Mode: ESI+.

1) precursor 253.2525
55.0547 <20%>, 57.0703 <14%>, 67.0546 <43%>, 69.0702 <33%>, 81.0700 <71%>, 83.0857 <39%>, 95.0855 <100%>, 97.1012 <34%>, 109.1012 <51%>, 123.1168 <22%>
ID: Composition C17H33O+; not identified further. tR 6.8 min.

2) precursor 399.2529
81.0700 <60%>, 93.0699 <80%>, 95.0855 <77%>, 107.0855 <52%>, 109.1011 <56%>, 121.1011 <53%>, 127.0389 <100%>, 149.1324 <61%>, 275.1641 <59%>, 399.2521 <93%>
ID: Composition C25H35O4+; not identified further. tR 6.8 min.

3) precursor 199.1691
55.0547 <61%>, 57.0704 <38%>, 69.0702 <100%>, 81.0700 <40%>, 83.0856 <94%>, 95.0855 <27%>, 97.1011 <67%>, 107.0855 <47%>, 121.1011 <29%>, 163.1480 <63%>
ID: Composition C12H23O2+; not identified further. tR 6.8 min.
Structure candidates, most likely first: 5-Dodecanolide, CCCCCCCC1CCCC(=O)O1 as [M+H]+ (30%); 3-hydroxylauric acid, CCCCCCCCCC(O)CC(=O)O as [M+H-H2O]+ (3%); other (67%)

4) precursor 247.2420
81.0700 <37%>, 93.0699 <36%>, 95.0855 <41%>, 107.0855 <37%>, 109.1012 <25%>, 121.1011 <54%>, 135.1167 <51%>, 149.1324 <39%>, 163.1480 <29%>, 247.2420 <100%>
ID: Fragments: 149.1324 C11H17+, 95.0855 C7H11+, 81.0700 C6H9+. Composition C18H31+; not identified further. tR 6.8 min.

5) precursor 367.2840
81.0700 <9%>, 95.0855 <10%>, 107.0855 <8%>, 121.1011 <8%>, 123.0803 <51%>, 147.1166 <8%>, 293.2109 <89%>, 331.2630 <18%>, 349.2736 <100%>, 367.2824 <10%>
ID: Composition C22H39O4+; not identified further. tR 6.8 min.

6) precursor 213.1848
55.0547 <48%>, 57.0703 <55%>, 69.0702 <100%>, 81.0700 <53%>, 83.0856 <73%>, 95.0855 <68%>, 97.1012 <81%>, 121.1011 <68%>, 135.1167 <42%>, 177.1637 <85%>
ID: Main product ions: 177.1637 C13H21+, 69.0702 C5H9+. Composition C13H25O2+; not identified further. tR 6.8 min.
Structure candidates, most likely first: 13-Hydroxytridecanoic acid, O=C(O)CCCCCCCCCCCCO as [M+H-H2O]+ (4%); delta-Tridecalactone, CCCCCCCCC1CCCC(=O)O1 as [M+H]+ (4%); 8-hydroxytridecanoic acid, CCCCCC(O)CCCCCCC(=O)O as [M+H-H2O]+ (3%); other (89%)

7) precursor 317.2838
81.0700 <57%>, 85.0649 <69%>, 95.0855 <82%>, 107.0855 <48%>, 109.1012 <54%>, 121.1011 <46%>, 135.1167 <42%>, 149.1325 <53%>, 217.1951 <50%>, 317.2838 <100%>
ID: Assigned ions: 217.1951 C16H25+, 149.1325 C11H17+, 109.1012 C8H13+, 95.0855 C7H11+, 85.0649 C5H9O+, 81.0700 C6H9+. Composition C22H37O+; not identified further. tR 6.9 min.

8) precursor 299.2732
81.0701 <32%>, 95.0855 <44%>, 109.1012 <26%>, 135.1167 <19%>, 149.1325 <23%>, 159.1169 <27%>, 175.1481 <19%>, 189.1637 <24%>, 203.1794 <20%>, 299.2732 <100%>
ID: Peaks explained: 95.0855 C7H11+, 81.0701 C6H9+. Composition C22H35+; not identified further. tR 6.9 min.

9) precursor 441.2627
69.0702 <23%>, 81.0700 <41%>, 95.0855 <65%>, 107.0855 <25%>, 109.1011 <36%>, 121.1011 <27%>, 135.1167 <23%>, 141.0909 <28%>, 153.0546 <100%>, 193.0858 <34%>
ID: Fragment formulas: 193.0858 C11H13O3+, 153.0546 C8H9O3+, 141.0909 C8H13O2+, 109.1011 C8H13+, 95.0855 C7H11+, 81.0700 C6H9+. Composition C27H37O5+; not identified further. tR 6.9 min.

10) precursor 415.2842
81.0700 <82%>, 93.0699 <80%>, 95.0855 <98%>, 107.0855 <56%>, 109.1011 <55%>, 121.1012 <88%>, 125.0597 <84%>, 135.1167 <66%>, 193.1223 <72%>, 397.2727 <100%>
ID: Formula only (level 4): ion C26H39O4+; adduct uncertain. tR 6.9 min.

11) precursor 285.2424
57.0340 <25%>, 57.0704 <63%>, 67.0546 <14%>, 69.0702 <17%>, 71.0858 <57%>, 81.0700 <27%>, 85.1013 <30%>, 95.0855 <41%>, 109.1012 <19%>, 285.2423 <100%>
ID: Lipid MG 14:0 (C17H34O4, [M+H-H2O]+), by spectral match. Branching and the place of the chain on the backbone are not determined. tR 6.9 min.

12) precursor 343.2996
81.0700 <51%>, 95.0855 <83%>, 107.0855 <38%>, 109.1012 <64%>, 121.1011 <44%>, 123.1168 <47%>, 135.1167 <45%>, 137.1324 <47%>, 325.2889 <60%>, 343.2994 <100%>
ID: Level 3: related to the [M+H-H2O]+ ion of 24(S)-hydroxycholesterol, CC(C)C(O)CCC(C)C1CCC2C3CC=C4CC(O)CCC4(C)C3CCC12C, with -C3H6 (-42.0470 Da). Ion formula C24H39O+. The link is tentative. tR 7.0 min.

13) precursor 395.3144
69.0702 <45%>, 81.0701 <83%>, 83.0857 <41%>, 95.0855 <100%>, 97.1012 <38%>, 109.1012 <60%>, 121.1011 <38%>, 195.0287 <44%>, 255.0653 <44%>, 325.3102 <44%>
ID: Composition C24H43O4+; not identified further. tR 7.0 min.

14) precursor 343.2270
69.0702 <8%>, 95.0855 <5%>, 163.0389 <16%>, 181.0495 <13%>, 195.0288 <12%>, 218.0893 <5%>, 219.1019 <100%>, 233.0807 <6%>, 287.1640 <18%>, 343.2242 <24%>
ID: Composition C22H31O3+; not identified further. tR 7.0 min.

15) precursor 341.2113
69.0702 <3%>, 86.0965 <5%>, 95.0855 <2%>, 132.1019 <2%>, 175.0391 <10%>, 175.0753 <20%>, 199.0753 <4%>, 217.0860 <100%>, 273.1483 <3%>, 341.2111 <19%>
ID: Composition C22H29O3+; not identified further. tR 7.0 min.

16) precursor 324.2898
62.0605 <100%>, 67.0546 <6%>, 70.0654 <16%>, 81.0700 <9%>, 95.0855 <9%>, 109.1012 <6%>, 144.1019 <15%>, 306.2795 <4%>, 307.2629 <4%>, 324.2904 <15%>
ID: [M+H]+ of NAE 18:2, C20H37NO2. tR 7.0 min.

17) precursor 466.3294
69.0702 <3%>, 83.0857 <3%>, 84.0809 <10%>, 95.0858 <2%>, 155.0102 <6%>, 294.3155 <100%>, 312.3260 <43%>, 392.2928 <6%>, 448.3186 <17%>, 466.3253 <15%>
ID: Likely formula C23H48NO6P ([M+H]+, ion C23H49NO6P+). Likely class: Glycerophospholipids. tR 7.1 min.

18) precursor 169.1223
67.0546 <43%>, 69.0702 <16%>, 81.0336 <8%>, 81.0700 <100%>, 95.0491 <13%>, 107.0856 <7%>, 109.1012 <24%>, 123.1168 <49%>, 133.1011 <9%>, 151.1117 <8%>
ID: Composition C10H17O2+; not identified further. tR 7.1 min.

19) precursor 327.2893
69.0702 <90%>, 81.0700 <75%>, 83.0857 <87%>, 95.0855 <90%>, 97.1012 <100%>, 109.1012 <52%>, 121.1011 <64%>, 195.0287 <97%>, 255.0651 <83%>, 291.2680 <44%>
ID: Main product ions: 97.1012 C7H13+, 95.0855 C7H11+, 83.0857 C6H11+, 69.0702 C5H9+. Composition C20H39O3+; not identified further. tR 7.1 min.

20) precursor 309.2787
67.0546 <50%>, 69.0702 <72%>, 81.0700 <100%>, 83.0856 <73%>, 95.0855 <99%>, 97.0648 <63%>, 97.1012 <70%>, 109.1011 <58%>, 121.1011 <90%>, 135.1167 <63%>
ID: Composition C20H37O2+; not identified further. Likely class: Fatty Acyls. tR 7.1 min.

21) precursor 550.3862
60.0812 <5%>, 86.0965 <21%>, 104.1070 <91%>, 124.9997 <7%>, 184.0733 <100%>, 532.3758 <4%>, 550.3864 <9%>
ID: lysophosphatidylcholine; LPC 20:1; C28H56NO7P; [M+H]+. tR 7.1 min.

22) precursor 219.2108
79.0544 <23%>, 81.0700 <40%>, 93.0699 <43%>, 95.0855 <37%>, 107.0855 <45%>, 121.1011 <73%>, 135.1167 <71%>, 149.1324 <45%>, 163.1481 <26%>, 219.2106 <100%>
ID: Composition C16H27+; not identified further. tR 7.2 min.

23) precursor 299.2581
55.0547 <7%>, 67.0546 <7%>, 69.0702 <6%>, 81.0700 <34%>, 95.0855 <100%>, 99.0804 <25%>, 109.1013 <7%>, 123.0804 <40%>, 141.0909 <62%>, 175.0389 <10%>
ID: Composition C18H35O3+; not identified further. tR 7.2 min.

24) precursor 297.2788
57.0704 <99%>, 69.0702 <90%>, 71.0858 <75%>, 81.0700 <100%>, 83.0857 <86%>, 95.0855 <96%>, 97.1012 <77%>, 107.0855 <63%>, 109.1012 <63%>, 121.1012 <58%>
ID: Composition C19H37O2+; not identified further. tR 7.2 min.

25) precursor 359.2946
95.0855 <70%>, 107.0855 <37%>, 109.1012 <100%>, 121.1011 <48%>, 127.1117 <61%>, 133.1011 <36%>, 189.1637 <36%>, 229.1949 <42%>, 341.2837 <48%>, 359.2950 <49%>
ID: Composition C24H39O2+; not identified further. tR 7.2 min.

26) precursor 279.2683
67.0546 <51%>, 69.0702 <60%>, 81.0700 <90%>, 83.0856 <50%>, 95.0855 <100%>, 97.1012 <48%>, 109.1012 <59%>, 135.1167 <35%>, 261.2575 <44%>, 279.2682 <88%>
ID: Peaks explained: 95.0855 C7H11+, 81.0700 C6H9+. Composition C19H35O+; not identified further. tR 7.2 min.

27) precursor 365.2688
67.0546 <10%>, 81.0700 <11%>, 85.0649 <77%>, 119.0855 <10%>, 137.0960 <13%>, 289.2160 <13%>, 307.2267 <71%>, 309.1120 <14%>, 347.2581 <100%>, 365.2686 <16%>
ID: Composition C22H37O4+; not identified further. tR 7.3 min.

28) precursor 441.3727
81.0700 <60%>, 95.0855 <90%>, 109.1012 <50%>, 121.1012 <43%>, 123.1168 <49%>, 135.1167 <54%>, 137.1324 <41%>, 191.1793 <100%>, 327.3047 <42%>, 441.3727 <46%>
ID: Composition C30H49O2+; not identified further. tR 7.4 min.
Structure candidates for C30H48O2 [M+H]+, most likely first: allobetulone, CC1(C)CCC23CCC4(C)C(CCC5C6(C)CCC(=O)C(C)(C)C6CCC54C)C2C1OC3 (8%); Betulinaldehyde, C=C(C)C1CCC2(C=O)CCC3(C)C(CCC4C5(C)CCC(O)C(C)(C)C5CCC43C)C12 (4%); CC1(C)CCC23CCC4(C)C(CCC5C6(C)C(=O)CCC(C)(C)C6CCC54C)C2C1OC3 (4%); C=C(C=O)C1CCC2(C)CCC3(C)C(CCC4C5(C)CCC(O)C(C)(C)C5CCC43C)C12 (3%); other (81%)

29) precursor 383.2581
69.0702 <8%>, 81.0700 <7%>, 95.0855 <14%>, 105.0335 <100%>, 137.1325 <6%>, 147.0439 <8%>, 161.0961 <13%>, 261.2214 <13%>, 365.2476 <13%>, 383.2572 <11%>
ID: Peaks explained: 261.2214 C18H29O+, 105.0335 C7H5O+, 95.0855 C7H11+. Composition C25H35O3+; not identified further. tR 7.4 min.

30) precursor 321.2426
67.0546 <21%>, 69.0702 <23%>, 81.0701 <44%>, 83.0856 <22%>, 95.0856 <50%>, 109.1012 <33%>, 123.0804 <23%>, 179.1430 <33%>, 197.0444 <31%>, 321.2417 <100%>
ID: Composition C20H33O3+; not identified further. tR 7.4 min.

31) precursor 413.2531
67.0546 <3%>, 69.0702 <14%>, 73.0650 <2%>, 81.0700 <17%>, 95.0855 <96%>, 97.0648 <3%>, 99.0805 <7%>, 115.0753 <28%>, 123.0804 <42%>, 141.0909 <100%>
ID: Main product ions: 141.0909 C8H13O2+, 123.0804 C8H11O+, 95.0855 C7H11+. Composition C22H37O7+; not identified further. tR 7.4 min.

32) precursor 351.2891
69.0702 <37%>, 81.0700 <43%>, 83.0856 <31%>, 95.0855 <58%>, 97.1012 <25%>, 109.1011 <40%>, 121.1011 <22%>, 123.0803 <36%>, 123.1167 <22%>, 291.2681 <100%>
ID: Composition C22H39O3+; not identified further. Likely class: Glycerolipids. tR 7.4 min.

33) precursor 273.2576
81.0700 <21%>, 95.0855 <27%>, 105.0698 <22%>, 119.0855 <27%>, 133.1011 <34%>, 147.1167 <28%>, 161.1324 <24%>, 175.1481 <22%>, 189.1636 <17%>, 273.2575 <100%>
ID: Composition C20H33+; not identified further. tR 7.5 min.

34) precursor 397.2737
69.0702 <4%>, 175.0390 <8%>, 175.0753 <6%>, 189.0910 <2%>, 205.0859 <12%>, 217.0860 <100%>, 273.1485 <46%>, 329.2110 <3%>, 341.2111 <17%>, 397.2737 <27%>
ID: Fragment formulas: 341.2111 C22H29O3+, 273.1485 C17H21O3+, 217.0860 C13H13O3+, 205.0859 C12H13O3+. Composition C26H37O3+; not identified further. tR 7.5 min.

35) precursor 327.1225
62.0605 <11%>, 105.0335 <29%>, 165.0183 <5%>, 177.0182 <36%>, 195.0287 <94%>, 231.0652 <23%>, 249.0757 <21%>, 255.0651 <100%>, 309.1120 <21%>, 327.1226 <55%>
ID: Composition C19H19O5+; not identified further. tR 7.5 min.

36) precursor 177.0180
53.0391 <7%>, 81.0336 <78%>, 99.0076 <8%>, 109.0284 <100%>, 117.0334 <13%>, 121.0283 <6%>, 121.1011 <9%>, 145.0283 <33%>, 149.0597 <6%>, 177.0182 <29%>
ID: Composition C9H5O4+; not identified further. tR 7.5 min.

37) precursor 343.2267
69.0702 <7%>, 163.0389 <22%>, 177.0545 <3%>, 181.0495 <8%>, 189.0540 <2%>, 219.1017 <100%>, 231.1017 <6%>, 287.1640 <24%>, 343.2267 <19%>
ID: Fragment formulas: 287.1640 C18H23O3+, 219.1017 C13H15O3+, 163.0389 C9H7O3+. Composition C22H31O3+; not identified further. tR 7.6 min.

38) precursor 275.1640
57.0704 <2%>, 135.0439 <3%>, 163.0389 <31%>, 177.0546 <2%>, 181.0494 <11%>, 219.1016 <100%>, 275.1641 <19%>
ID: Tentative composition C17H23O3+. tR 7.6 min.

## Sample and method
Source given for the study: environmental samples
MS platform: Q Exactive
Method: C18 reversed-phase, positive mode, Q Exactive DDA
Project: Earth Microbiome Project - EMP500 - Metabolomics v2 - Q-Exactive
